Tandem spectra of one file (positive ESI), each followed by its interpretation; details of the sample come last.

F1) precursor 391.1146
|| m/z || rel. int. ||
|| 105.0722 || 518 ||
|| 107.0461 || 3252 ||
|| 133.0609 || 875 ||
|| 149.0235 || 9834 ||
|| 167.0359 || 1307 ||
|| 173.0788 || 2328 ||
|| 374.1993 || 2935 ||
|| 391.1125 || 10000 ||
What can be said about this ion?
Likely formula C21H20O6 ([M+Na]+, ion C21H20NaO6+). Another ion of the same compound would help confirm this. (p = 0.91). RT 5.6 min.
Peak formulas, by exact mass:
- 391.1125 = precursor
- 149.0235 = C8H5O3+
- 107.0461 = C5H8NaO+

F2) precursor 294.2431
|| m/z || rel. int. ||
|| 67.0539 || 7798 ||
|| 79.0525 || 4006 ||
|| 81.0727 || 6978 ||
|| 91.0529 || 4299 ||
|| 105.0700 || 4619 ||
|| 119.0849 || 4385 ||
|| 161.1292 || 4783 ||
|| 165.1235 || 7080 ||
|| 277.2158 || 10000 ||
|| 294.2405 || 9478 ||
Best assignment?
Ion formula C18H32NO2+; adduct and structure open. (p = 0.91). RT 5.7 min.
Peak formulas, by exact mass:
- 294.2405 = precursor
- 277.2158 = C18H29O2+ (loss of NH3)
- 119.0849 = C9H11+
- 105.0700 = C8H9+
- 91.0529 = C7H7+
- 67.0539 = C5H7+
Candidates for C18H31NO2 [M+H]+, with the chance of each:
- 18-aminooctadeca-9,12,15-trienoic acid, NCCC=CCC=CCC=CCCCCCCCC(=O)O, p=0.14
- none of these, p=0.86

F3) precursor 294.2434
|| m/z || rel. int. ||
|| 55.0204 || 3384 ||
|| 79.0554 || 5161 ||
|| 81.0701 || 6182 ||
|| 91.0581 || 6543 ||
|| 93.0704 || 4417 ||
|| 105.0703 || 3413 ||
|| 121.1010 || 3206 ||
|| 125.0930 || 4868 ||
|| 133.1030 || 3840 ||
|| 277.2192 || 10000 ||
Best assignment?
Ion formula C18H32NO2+; adduct and structure open. (p = 0.99). RT 5.7 min.
Peak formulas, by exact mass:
- 277.2192 = C18H29O2+ (loss of NH3)
- 133.1030 = C10H13+
- 121.1010 = C9H13+
- 105.0703 = C8H9+
- 93.0704 = C7H9+
- 81.0701 = C6H9+
- 79.0554 = C6H7+

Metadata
Source given for the study: unidentified soil organisms
MS platform: TripleTOF 5600
Method: positive mode, TripleTOF 5600
Material: soil
Dataset: Nitrogen deposition soil samples
